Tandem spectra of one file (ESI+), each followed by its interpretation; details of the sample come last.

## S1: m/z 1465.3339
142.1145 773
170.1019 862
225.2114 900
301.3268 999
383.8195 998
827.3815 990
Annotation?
Unassigned. Elutes at 758 s.

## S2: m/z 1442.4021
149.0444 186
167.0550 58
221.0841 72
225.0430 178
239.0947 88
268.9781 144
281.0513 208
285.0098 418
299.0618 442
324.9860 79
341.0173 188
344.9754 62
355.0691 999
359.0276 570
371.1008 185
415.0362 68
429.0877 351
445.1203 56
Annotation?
Unknown. Elutes at 759 s.

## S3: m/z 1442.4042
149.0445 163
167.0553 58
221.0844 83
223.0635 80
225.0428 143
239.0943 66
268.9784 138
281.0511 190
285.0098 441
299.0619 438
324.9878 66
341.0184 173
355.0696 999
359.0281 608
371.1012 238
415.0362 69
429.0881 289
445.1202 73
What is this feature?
Unassigned. Elutes at 765 s.

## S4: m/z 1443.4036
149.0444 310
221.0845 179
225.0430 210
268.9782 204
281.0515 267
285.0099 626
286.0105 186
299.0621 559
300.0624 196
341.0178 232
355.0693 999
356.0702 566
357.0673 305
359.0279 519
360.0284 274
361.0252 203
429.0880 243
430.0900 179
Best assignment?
Unknown. Elutes at 769 s.

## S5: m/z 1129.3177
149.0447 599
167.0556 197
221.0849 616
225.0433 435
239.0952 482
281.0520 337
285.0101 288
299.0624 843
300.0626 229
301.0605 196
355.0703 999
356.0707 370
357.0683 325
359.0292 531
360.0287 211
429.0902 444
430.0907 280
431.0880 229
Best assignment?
No confident match or formula. Elutes at 772 s.

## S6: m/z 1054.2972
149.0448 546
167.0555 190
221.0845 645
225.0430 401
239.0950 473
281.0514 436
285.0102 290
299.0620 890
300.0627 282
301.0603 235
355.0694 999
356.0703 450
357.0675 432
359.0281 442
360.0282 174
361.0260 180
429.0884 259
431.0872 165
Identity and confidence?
Unassigned. Elutes at 779 s.

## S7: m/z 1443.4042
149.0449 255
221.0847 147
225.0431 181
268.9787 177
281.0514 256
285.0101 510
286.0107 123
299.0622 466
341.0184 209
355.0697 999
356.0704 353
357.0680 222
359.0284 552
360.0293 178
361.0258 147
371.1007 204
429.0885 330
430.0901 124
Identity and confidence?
Unknown. Elutes at 783 s.

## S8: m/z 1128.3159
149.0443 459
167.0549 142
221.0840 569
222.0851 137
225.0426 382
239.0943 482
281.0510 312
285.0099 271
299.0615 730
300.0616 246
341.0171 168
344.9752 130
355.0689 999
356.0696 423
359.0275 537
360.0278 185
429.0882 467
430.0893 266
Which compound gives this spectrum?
No confident match or formula. Elutes at 788 s.

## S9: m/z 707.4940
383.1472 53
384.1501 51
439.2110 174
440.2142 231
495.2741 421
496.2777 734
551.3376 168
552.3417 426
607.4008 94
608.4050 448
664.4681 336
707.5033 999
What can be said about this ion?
Not annotated. Elutes at 789 s.

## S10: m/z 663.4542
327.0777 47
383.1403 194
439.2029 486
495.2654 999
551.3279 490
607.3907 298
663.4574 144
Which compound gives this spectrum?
Putatively Tris(2,4-di-tert-butylphenyl)phosphate (C42H63O4P, [M+H]+): CC(C)(C)c1ccc(OP(=O)(Oc2ccc(C(C)(C)C)cc2C(C)(C)C)Oc2ccc(C(C)(C)C)cc2C(C)(C)C)c(C(C)(C)C)c1. Belongs to Organic acids and derivatives / Organic phosphoric acids and derivatives. Elutes at 789 s.
Fragment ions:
- 383.1403 C22H24O4P+
- 439.2029 C26H32O4P+
- 495.2654 C30H40O4P+ (loss of C12H24)
- 551.3279 C34H48O4P+ (loss of C8H16)
- 607.3907 C38H56O4P+ (loss of C4H8)
- 663.4574 precursor

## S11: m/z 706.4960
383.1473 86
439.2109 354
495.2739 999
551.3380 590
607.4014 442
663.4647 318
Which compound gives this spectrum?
Unassigned. Elutes at 791 s.

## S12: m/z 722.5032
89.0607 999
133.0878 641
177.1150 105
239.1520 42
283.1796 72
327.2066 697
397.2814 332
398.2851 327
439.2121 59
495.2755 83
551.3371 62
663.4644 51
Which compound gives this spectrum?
Unknown. Elutes at 792 s.

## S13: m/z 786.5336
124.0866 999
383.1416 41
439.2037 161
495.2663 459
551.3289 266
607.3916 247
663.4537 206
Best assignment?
Not annotated. Elutes at 792 s.

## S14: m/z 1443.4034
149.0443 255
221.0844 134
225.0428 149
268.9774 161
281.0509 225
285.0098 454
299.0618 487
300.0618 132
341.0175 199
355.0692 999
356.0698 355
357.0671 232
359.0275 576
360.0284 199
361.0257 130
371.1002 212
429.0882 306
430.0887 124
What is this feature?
Not annotated. Elutes at 805 s.

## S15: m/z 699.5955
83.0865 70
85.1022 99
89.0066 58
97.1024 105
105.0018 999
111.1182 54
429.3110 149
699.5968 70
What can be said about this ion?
No annotation. Elutes at 810 s.

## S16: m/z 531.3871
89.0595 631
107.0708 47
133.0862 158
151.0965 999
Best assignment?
C27H56NaO8+; most likely C27H56O8 as [M+Na]+. No structure assigned. Likely class: Organooxygen compounds. This ion alone may not settle the call. Estimated probability 0.92. Elutes at 811 s.
Fragment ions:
- 107.0708 C4H11O3+
- 151.0965 C6H15O4+

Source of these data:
Species: Amycolatopsis japonicum
Mass spectrometer: Orbitrap ID-X
Preparation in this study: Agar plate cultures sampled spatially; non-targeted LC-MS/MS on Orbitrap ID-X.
Setting: agar plate
Title: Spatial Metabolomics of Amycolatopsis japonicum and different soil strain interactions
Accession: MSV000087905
